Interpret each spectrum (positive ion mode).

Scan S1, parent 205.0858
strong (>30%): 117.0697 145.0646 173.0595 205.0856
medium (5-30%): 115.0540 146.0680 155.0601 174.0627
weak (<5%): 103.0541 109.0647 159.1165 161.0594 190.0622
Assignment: Composition C12H13O3+; not identified further. Retention 3.4 min.
Annotated peaks: 109.0647 = C7H9O+ (C5H4O2 lost); 115.0540 = C9H7+ (C3H6O3 lost); 117.0697 = C9H9+ (C3H4O3 lost); 145.0646 = C10H9O+ (C2H4O2 lost); 161.0594 = C10H9O2+ (C2H4O lost); 173.0595 = C11H9O2+ (CH4O lost); 205.0856 = C12H13O3+ (precursor)

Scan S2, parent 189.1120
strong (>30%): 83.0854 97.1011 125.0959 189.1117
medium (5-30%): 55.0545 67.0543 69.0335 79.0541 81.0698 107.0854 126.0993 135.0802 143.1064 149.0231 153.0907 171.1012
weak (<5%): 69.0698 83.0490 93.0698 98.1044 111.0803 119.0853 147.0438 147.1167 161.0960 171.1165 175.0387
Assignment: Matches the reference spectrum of Azelaic acid. Formula C9H16O4, ion [M+H]+, structure O=C(O)CCCCCCCC(=O)O. Belongs to Fatty Acyls. Retention 3.5 min.
Annotated peaks: 55.0545 = C4H7+ (C5H10O4 lost); 67.0543 = C5H7+ (C4H10O4 lost); 69.0335 = C4H5O+ (C5H12O3 lost); 69.0698 = C5H9+ (C4H8O4 lost); 79.0541 = C6H7+ (C3H10O4 lost); 81.0698 = C6H9+ (C3H8O4 lost); 83.0490 = C5H7O+ (C4H10O3 lost); 83.0854 = C6H11+ (C3H6O4 lost); 93.0698 = C7H9+ (C2H8O4 lost); 97.1011 = C7H13+ (C2H4O4 lost); 107.0854 = C8H11+ (CH6O4 lost); 111.0803 = C7H11O+ (C2H6O3 lost); 125.0959 = C8H13O+ (CH2O2 + H2O lost); 135.0802 = C9H11O+ (3 H2O lost); 143.1064 = C8H15O2+ (CH2O2 lost); 153.0907 = C9H13O2+ (2 H2O lost); 171.1012 = C9H15O3+ (H2O lost); 189.1117 = C9H17O4+ (precursor)

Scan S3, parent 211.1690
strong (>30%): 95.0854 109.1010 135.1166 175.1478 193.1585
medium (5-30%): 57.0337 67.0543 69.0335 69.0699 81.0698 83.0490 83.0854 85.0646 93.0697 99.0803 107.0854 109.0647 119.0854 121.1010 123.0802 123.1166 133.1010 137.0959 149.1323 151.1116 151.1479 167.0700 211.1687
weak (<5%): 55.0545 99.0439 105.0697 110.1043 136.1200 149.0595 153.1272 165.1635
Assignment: Composition C13H23O2+; not identified further. Retention 3.5 min.
Annotated peaks: 55.0545 = C4H7+ (C9H16O2 lost); 57.0337 = C3H5O+ (C10H18O lost); 67.0543 = C5H7+ (C8H16O2 lost); 69.0335 = C4H5O+ (C9H18O lost); 69.0699 = C5H9+ (C8H14O2 lost); 81.0698 = C6H9+ (C7H14O2 lost); 83.0490 = C5H7O+ (C8H16O lost); 83.0854 = C6H11+ (C7H12O2 lost); 85.0646 = C5H9O+ (C8H14O lost); 93.0697 = C7H9+ (C6H14O2 lost); 95.0854 = C7H11+ (C6H12O2 lost); 99.0439 = C5H7O2+ (C8H16 lost); 99.0803 = C6H11O+ (C7H12O lost); 105.0697 = C8H9+ (C5H14O2 lost); 107.0854 = C8H11+ (C5H12O2 lost); 109.0647 = C7H9O+ (C6H14O lost); 109.1010 = C8H13+ (C5H10O2 lost); 121.1010 = C9H13+ (C4H10O2 lost); 123.0802 = C8H11O+ (C5H12O lost); 123.1166 = C9H15+ (C4H8O2 lost); 133.1010 = C10H13+ (C3H10O2 lost); 135.1166 = C10H15+ (C3H8O2 lost); 137.0959 = C9H13O+ (C4H10O lost); 149.1323 = C11H17+ (C2H6O2 lost); 151.1116 = C10H15O+ (C3H8O lost); 151.1479 = C11H19+ (C2H4O2 lost); 153.1272 = C10H17O+ (C3H6O lost); 175.1478 = C13H19+ (2 H2O lost); 193.1585 = C13H21O+ (H2O lost); 211.1687 = C13H23O2+ (precursor)

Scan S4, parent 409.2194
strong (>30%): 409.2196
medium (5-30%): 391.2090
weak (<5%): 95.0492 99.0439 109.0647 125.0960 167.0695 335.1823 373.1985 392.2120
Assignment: C20H34NaO7+; most likely C20H34O7 as [M+Na]+. No structure assigned. Retention 3.5 min.
Annotated peaks: 95.0492 = C6H7O+; 99.0439 = C5H7O2+; 109.0647 = C7H9O+; 125.0960 = C8H13O+; 167.0695 = C9H11O3+; 335.1823 = C17H28NaO5+ (C3H6O2 lost); 391.2090 = C20H32NaO6+ (H2O lost); 409.2196 = C20H34NaO7+ (precursor)
Ranked candidates for C20H34O7 [M+Na]+: Rhodojaponin VI, CC1(O)CC23CC(O)C4(O)C(C(O)C(O)C4(C)C)C(C)(O)C2CCC1C3O 0.08; Kalmitoxin I, CC1(O)CC23C(O)C1CCC2C(C)(O)C1CC(O)C(C)(C)C1(O)C(O)C3O 0.06; other 0.86

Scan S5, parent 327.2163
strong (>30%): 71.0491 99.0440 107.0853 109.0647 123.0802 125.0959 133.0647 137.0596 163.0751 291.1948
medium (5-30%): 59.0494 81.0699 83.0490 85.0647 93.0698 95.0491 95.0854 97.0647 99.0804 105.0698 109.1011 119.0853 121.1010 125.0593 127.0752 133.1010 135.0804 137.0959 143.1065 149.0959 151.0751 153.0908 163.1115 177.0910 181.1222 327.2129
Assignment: Composition C18H31O5+; not identified further. Retention 3.5 min.
Annotated peaks: 59.0494 = C3H7O+; 71.0491 = C4H7O+; 81.0699 = C6H9+; 83.0490 = C5H7O+; 85.0647 = C5H9O+; 93.0698 = C7H9+; 95.0491 = C6H7O+; 95.0854 = C7H11+; 97.0647 = C6H9O+; 99.0440 = C5H7O2+; 99.0804 = C6H11O+; 105.0698 = C8H9+; 107.0853 = C8H11+; 109.0647 = C7H9O+; 109.1011 = C8H13+; 119.0853 = C9H11+; 121.1010 = C9H13+; 123.0802 = C8H11O+; 125.0593 = C7H9O2+; 125.0959 = C8H13O+; 127.0752 = C7H11O2+; 133.0647 = C9H9O+ (C9H22O4 lost); 133.1010 = C10H13+ (C8H18O5 lost); 135.0804 = C9H11O+ (C9H20O4 lost); 137.0596 = C8H9O2+ (C10H22O3 lost); 137.0959 = C9H13O+ (C9H18O4 lost); 143.1065 = C8H15O2+ (C10H16O3 lost); 149.0959 = C10H13O+ (C8H18O4 lost); 151.0751 = C9H11O2+ (C9H20O3 lost); 153.0908 = C9H13O2+ (C9H18O3 lost); 163.0751 = C10H11O2+ (C8H20O3 lost); 163.1115 = C11H15O+ (C7H16O4 lost); 177.0910 = C11H13O2+ (C7H18O3 lost); 181.1222 = C11H17O2+ (C7H14O3 lost); 291.1948 = C18H27O3+ (2 H2O lost); 327.2129 = C18H31O5+ (precursor)

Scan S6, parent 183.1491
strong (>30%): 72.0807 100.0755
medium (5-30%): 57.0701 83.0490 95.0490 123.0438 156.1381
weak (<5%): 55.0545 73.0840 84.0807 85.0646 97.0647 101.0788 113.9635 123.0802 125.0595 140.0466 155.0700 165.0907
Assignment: Composition C10H19N2O+; not identified further. Retention 3.6 min.
Annotated peaks: 57.0701 = C4H9+ (C6H10N2O lost); 72.0807 = C4H10N+ (C6H9NO lost); 83.0490 = C5H7O+ (C5H12N2 lost); 95.0490 = C6H7O+ (C4H12N2 lost); 100.0755 = C5H10NO+ (C5H9N lost); 156.1381 = C9H18NO+ (HCN lost)

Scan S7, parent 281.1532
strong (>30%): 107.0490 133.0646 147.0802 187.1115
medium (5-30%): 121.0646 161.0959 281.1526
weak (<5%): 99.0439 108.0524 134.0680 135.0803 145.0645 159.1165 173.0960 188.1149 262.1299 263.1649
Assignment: Composition C19H21O2+; not identified further. Retention 3.6 min.
Annotated peaks: 107.0490 = C7H7O+ (C12H14O lost); 121.0646 = C8H9O+ (C11H12O lost); 133.0646 = C9H9O+ (C10H12O lost); 147.0802 = C10H11O+ (C9H10O lost); 161.0959 = C11H13O+ (C8H8O lost); 187.1115 = C13H15O+ (C6H6O lost); 281.1526 = C19H21O2+ (precursor)

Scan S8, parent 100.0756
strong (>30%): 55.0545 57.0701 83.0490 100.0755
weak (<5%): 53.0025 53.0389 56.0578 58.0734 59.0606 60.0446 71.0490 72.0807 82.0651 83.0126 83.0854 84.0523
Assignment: Composition C5H10NO+; not identified further. Retention 3.6 min.
Annotated peaks: 55.0545 = C4H7+ (CH3NO lost); 57.0701 = C4H9+ (HNCO lost); 72.0807 = C4H10N+ (CO lost); 83.0490 = C5H7O+ (NH3 lost); 100.0755 = C5H10NO+ (precursor)

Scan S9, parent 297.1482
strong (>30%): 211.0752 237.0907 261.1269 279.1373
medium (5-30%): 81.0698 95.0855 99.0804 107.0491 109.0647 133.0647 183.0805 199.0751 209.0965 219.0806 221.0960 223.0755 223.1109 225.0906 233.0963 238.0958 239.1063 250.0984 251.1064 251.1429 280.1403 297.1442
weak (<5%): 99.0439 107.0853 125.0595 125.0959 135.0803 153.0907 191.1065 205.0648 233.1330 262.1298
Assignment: Composition C19H21O3+; not identified further. Retention 3.6 min.
Annotated peaks: 81.0698 = C6H9+; 95.0855 = C7H11+; 99.0439 = C5H7O2+ (C14H14O lost); 99.0804 = C6H11O+ (C13H10O2 lost); 107.0491 = C7H7O+ (C12H14O2 lost); 109.0647 = C7H9O+ (C12H12O2 lost); 125.0959 = C8H13O+ (C11H8O2 lost); 133.0647 = C9H9O+ (C10H12O2 lost); 135.0803 = C9H11O+ (C10H10O2 lost); 183.0805 = C13H11O+ (C6H10O2 lost); 199.0751 = C13H11O2+ (C6H10O lost); 209.0965 = C15H13O+ (C4H8O2 lost); 211.0752 = C14H11O2+ (C5H10O lost); 219.0806 = C16H11O+ (C3H10O2 lost); 221.0960 = C16H13O+ (C3H8O2 lost); 223.0755 = C15H11O2+ (C4H10O lost); 223.1109 = C16H15O+ (C3H6O2 lost); 225.0906 = C15H13O2+ (C4H8O lost); 233.0963 = C17H13O+ (C2H8O2 lost); 237.0907 = C16H13O2+ (C3H8O lost); 239.1063 = C16H15O2+ (C3H6O lost); 251.1064 = C17H15O2+ (C2H6O lost); 251.1429 = C18H19O+ (CH2O2 lost); 261.1269 = C19H17O+ (2 H2O lost); 279.1373 = C19H19O2+ (H2O lost)

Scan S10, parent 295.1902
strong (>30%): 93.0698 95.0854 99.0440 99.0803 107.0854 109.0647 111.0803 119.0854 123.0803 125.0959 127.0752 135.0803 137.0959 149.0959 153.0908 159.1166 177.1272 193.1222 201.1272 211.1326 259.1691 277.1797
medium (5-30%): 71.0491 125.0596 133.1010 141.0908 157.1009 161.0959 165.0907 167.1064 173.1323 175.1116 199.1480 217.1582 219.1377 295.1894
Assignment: C17H27O4+; most likely C17H26O4 as [M+H]+. No structure assigned. Retention 3.6 min.
Annotated peaks: 71.0491 = C4H7O+; 93.0698 = C7H9+; 95.0854 = C7H11+; 99.0440 = C5H7O2+ (C12H20O2 lost); 99.0803 = C6H11O+ (C11H16O3 lost); 107.0854 = C8H11+ (C9H16O4 lost); 109.0647 = C7H9O+ (C10H18O3 lost); 111.0803 = C7H11O+ (C10H16O3 lost); 119.0854 = C9H11+ (C8H16O4 lost); 123.0803 = C8H11O+ (C9H16O3 lost); 125.0596 = C7H9O2+ (C10H18O2 lost); 125.0959 = C8H13O+ (C9H14O3 lost); 127.0752 = C7H11O2+ (C10H16O2 lost); 133.1010 = C10H13+ (C7H14O4 lost); 135.0803 = C9H11O+ (C8H16O3 lost); 137.0959 = C9H13O+ (C8H14O3 lost); 141.0908 = C8H13O2+ (C9H14O2 lost); 149.0959 = C10H13O+ (C7H14O3 lost); 153.0908 = C9H13O2+ (C8H14O2 lost); 157.1009 = C12H13+ (C5H14O4 lost); 159.1166 = C12H15+ (C5H12O4 lost); 161.0959 = C11H13O+ (C6H14O3 lost); 165.0907 = C10H13O2+ (C7H14O2 lost); 167.1064 = C10H15O2+ (C7H12O2 lost); 173.1323 = C13H17+ (C4H10O4 lost); 175.1116 = C12H15O+ (C5H12O3 lost); 177.1272 = C12H17O+ (C5H10O3 lost); 193.1222 = C12H17O2+ (C5H10O2 lost); 199.1480 = C15H19+ (C2H8O4 lost); 201.1272 = C14H17O+ (C3H10O3 lost); 211.1326 = C12H19O3+ (C5H8O lost); 217.1582 = C15H21O+ (C2H6O3 lost); 219.1377 = C14H19O2+ (C3H8O2 lost); 259.1691 = C17H23O2+ (2 H2O lost); 277.1797 = C17H25O3+ (H2O lost); 295.1894 = C17H27O4+ (precursor)

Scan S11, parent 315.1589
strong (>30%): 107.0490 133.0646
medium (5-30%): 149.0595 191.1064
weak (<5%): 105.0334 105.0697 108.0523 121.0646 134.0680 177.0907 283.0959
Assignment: Level 3: C19H22O4 | [M+H]+ | Platyphyllonol or isomer | O=C(CCc1ccc(O)cc1)CC(O)CCc1ccc(O)cc1. Compound class: Diarylheptanoids. Retention 3.6 min.
Annotated peaks: 105.0697 = C8H9+; 107.0490 = C7H7O+; 121.0646 = C8H9O+ (C11H14O3 lost); 133.0646 = C9H9O+ (C10H14O3 lost)

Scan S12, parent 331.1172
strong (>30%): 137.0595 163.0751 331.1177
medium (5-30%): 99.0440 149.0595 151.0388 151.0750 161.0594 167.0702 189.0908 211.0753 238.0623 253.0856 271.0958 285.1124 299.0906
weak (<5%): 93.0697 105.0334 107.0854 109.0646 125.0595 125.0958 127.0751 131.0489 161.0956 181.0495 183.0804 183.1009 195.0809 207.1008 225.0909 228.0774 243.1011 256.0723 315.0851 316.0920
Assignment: C18H19O6+; most likely C18H18O6 as [M+H]+. No structure assigned. Retention 3.6 min.
Annotated peaks: 93.0697 = C7H9+; 99.0440 = C5H7O2+; 105.0334 = C7H5O+; 107.0854 = C8H11+; 109.0646 = C7H9O+; 125.0595 = C7H9O2+; 125.0958 = C8H13O+; 127.0751 = C7H11O2+; 131.0489 = C9H7O+; 137.0595 = C8H9O2+ (C10H10O4 lost); 149.0595 = C9H9O2+ (C9H10O4 lost); 151.0388 = C8H7O3+ (C10H12O3 lost); 151.0750 = C9H11O2+ (C9H8O4 lost); 161.0594 = C10H9O2+ (C8H10O4 lost); 161.0956 = C11H13O+ (C7H6O5 lost); 163.0751 = C10H11O2+ (C8H8O4 lost); 167.0702 = C9H11O3+ (C9H8O3 lost); 181.0495 = C9H9O4+ (C9H10O2 lost); 183.0804 = C13H11O+ (C5H8O5 lost); 183.1009 = C10H15O3+ (C8H4O3 lost); 189.0908 = C12H13O2+ (C6H6O4 lost); 195.0809 = C14H11O+ (C4H8O5 lost); 207.1008 = C12H15O3+ (C6H4O3 lost); 211.0753 = C14H11O2+ (C4H8O4 lost); 225.0909 = C15H13O2+ (C3H6O4 lost); 238.0623 = C15H10O3+•; 243.1011 = C15H15O3+ (C3H4O3 lost); 253.0856 = C16H13O3+ (C2H6O3 lost); 271.0958 = C16H15O4+ (C2H4O2 lost); 285.1124 = C17H17O4+ (CH2O2 lost); 299.0906 = C17H15O5+ (CH4O lost); 315.0851 = C17H15O6+ (CH4 lost); 331.1177 = C18H19O6+ (precursor)

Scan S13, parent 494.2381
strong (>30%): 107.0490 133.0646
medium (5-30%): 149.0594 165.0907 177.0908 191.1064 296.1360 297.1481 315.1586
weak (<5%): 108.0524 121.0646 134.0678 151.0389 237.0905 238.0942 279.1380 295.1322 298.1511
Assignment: Putatively 1,7-bis(4-hydroxyphenyl)-5-[(2R,3R,4S,5S,6R)-3,4,5-trihydroxy-6-(hydroxymethyl)oxan-2-yl]oxyheptan-3-one (C25H32O9, [M+NH4]+): O=C(CCc1ccc(O)cc1)CC(CCc1ccc(O)cc1)OC1OC(CO)C(O)C(O)C1O Regioisomers cannot be ruled out by MS2. Class: Diarylheptanoids. Retention 3.6 min.
Annotated peaks: 107.0490 = C7H7O+; 121.0646 = C8H9O+; 133.0646 = C9H9O+; 149.0594 = C9H9O2+; 165.0907 = C10H13O2+; 177.0908 = C11H13O2+; 191.1064 = C12H15O2+; 297.1481 = C19H21O3+ (C6H15NO6 lost); 315.1586 = C19H23O4+ (C6H13NO5 lost)

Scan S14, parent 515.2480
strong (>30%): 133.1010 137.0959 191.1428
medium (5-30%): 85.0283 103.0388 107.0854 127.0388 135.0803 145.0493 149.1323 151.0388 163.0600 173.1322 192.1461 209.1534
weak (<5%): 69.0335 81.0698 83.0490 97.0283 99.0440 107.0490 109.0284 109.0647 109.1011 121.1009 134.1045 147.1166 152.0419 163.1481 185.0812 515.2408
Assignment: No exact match. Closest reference: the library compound, CC1=C(C=CC(C)OC2OC(CO)C(O)C(O)C2OC2OCC(O)(CO)C2O)C(C)(C)CC(=O)C1 ([M+H]+ 503.2487), shifted by +12.0000 (+C). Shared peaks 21, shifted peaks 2. Likely C25H38O11, observed as [M+H]+. The scaffold is a hypothesis. Retention 3.7 min.
Annotated peaks: 81.0698 = C6H9+; 85.0283 = C4H5O2+; 97.0283 = C5H5O2+; 107.0490 = C7H7O+; 107.0854 = C8H11+; 109.0284 = C6H5O2+; 109.0647 = C7H9O+; 109.1011 = C8H13+; 121.1009 = C9H13+; 133.1010 = C10H13+; 135.0803 = C9H11O+; 137.0959 = C9H13O+; 145.0493 = C6H9O4+; 147.1166 = C11H15+; 149.1323 = C11H17+; 163.1481 = C12H19+; 173.1322 = C13H17+; 191.1428 = C13H19O+; 209.1534 = C13H21O2+

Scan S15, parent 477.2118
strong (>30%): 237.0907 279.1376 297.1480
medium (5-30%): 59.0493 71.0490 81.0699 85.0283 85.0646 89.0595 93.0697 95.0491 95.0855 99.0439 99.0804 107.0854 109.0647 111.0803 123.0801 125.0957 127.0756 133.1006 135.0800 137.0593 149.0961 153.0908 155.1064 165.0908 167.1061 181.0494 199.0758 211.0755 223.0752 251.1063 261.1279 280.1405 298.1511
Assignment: C25H33O9+; most likely C25H32O9 as [M+H]+. No structure assigned. Retention 3.7 min.
Annotated peaks: 59.0493 = C3H7O+; 71.0490 = C4H7O+; 81.0699 = C6H9+; 85.0283 = C4H5O2+; 85.0646 = C5H9O+; 89.0595 = C4H9O2+; 93.0697 = C7H9+; 95.0491 = C6H7O+; 95.0855 = C7H11+; 99.0439 = C5H7O2+; 99.0804 = C6H11O+; 107.0854 = C8H11+; 109.0647 = C7H9O+; 111.0803 = C7H11O+; 123.0801 = C8H11O+; 125.0957 = C8H13O+; 127.0756 = C7H11O2+; 133.1006 = C10H13+; 135.0800 = C9H11O+; 137.0593 = C8H9O2+; 149.0961 = C10H13O+; 153.0908 = C9H13O2+; 155.1064 = C9H15O2+; 165.0908 = C10H13O2+; 167.1061 = C10H15O2+; 181.0494 = C9H9O4+; 199.0758 = C13H11O2+; 211.0755 = C14H11O2+; 223.0752 = C15H11O2+; 237.0907 = C16H13O2+; 251.1063 = C17H15O2+; 261.1279 = C19H17O+; 279.1376 = C19H19O2+ (C6H14O7 lost); 297.1480 = C19H21O3+ (C6H12O6 lost)

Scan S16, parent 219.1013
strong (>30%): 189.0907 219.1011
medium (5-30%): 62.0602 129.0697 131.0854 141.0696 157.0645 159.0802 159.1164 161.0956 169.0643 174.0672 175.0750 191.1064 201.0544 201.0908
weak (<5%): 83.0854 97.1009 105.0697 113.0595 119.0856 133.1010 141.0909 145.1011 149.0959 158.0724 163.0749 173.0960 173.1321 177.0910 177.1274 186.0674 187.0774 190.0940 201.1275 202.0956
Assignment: Composition C13H15O3+; not identified further. Retention 3.7 min.
Annotated peaks: 83.0854 = C6H11+ (C7H4O3 lost); 113.0595 = C6H9O2+ (C7H6O lost); 129.0697 = C10H9+ (C3H6O3 lost); 131.0854 = C10H11+ (C3H4O3 lost); 133.1010 = C10H13+ (C3H2O3 lost); 141.0696 = C11H9+ (C2H6O3 lost); 145.1011 = C11H13+ (C2H2O3 lost); 157.0645 = C11H9O+ (C2H6O2 lost); 159.0802 = C11H11O+ (C2H4O2 lost); 161.0956 = C11H13O+ (C2H2O2 lost); 169.0643 = C12H9O+ (CH6O2 lost); 173.0960 = C12H13O+ (CH2O2 lost); 174.0672 = C11H10O2+•; 175.0750 = C11H11O2+ (C2H4O lost); 177.0910 = C11H13O2+ (C2H2O lost); 189.0907 = C12H13O2+ (CH2O lost); 191.1064 = C12H15O2+ (CO lost); 201.0908 = C13H13O2+ (H2O lost); 219.1011 = C13H15O3+ (precursor)

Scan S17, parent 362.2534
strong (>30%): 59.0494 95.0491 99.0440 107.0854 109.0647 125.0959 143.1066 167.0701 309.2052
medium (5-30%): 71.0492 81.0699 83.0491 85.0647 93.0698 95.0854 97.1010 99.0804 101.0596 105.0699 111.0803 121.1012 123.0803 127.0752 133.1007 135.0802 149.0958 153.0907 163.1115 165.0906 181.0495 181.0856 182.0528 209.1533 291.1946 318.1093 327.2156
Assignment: C18H36NO6+; most likely C18H32O6 as [M+NH4]+. No structure assigned. Retention 3.7 min.
Annotated peaks: 59.0494 = C3H7O+; 71.0492 = C4H7O+; 81.0699 = C6H9+; 83.0491 = C5H7O+; 85.0647 = C5H9O+; 93.0698 = C7H9+; 95.0491 = C6H7O+; 95.0854 = C7H11+; 97.1010 = C7H13+; 99.0440 = C5H7O2+; 99.0804 = C6H11O+; 101.0596 = C5H9O2+; 105.0699 = C8H9+; 107.0854 = C8H11+; 109.0647 = C7H9O+; 111.0803 = C7H11O+; 121.1012 = C9H13+; 123.0803 = C8H11O+; 125.0959 = C8H13O+; 127.0752 = C7H11O2+; 133.1007 = C10H13+; 135.0802 = C9H11O+; 143.1066 = C8H15O2+; 149.0958 = C10H13O+; 153.0907 = C9H13O2+; 163.1115 = C11H15O+ (C7H21NO5 lost); 165.0906 = C10H13O2+ (C8H23NO4 lost); 167.0701 = C9H11O3+ (C9H25NO3 lost); 181.0495 = C9H9O4+ (C9H27NO2 lost); 181.0856 = C10H13O3+ (C8H23NO3 lost); 291.1946 = C18H27O3+ (H9NO3 lost); 309.2052 = C18H29O4+ (2 H2O + NH3 lost); 327.2156 = C18H31O5+ (H2O + NH3 lost)
Ranked candidates for C18H32O6 [M+NH4]+: delta14-10-PhytoF, CCC(O)C=CC1OC(C(O)CCCCCCCC(=O)O)CC1O 0.06; delta14-9-PhytoF, CCC(O)C=CC(O)C1CC(O)C(CCCCCCCC(=O)O)O1 0.05; FA 18:2+4O, CCC(O)C1CC(O)C(C=CC(O)CCCCCCCC(=O)O)O1 0.04; other 0.85

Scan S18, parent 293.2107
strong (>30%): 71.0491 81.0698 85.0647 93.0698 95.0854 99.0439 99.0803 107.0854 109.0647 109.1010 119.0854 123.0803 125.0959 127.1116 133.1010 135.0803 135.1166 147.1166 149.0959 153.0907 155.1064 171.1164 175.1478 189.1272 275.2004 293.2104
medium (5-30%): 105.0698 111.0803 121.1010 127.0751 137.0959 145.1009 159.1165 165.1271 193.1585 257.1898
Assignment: Composition C18H29O3+; not identified further. Retention 3.8 min.
Annotated peaks: 71.0491 = C4H7O+; 81.0698 = C6H9+; 85.0647 = C5H9O+; 93.0698 = C7H9+; 95.0854 = C7H11+ (C11H18O3 lost); 99.0439 = C5H7O2+ (C13H22O lost); 99.0803 = C6H11O+ (C12H18O2 lost); 105.0698 = C8H9+ (C10H20O3 lost); 107.0854 = C8H11+ (C10H18O3 lost); 109.0647 = C7H9O+ (C11H20O2 lost); 109.1010 = C8H13+ (C10H16O3 lost); 111.0803 = C7H11O+ (C11H18O2 lost); 119.0854 = C9H11+ (C9H18O3 lost); 121.1010 = C9H13+ (C9H16O3 lost); 123.0803 = C8H11O+ (C10H18O2 lost); 125.0959 = C8H13O+ (C10H16O2 lost); 127.0751 = C7H11O2+ (C11H18O lost); 127.1116 = C8H15O+ (C10H14O2 lost); 133.1010 = C10H13+ (C8H16O3 lost); 135.0803 = C9H11O+ (C9H18O2 lost); 135.1166 = C10H15+ (C8H14O3 lost); 137.0959 = C9H13O+ (C9H16O2 lost); 145.1009 = C11H13+ (C7H16O3 lost); 147.1166 = C11H15+ (C7H14O3 lost); 149.0959 = C10H13O+ (C8H16O2 lost); 153.0907 = C9H13O2+ (C9H16O lost); 155.1064 = C9H15O2+ (C9H14O lost); 159.1165 = C12H15+ (C6H14O3 lost); 165.1271 = C11H17O+ (C7H12O2 lost); 175.1478 = C13H19+ (C5H10O3 lost); 189.1272 = C13H17O+ (C5H12O2 lost); 193.1585 = C13H21O+ (C5H8O2 lost); 257.1898 = C18H25O+ (2 H2O lost); 275.2004 = C18H27O2+ (H2O lost); 293.2104 = C18H29O3+ (precursor)

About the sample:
Source given for the study: built environment
Instrument: Q Exactive
Study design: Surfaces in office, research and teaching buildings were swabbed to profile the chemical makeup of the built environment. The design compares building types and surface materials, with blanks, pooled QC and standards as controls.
Extract: 50% ethanol
Surface location: elevatorFloor
Setting: teaching building
Material: cloth surface swab
Method: C18 positive ESI Q Exactive Plus
Project: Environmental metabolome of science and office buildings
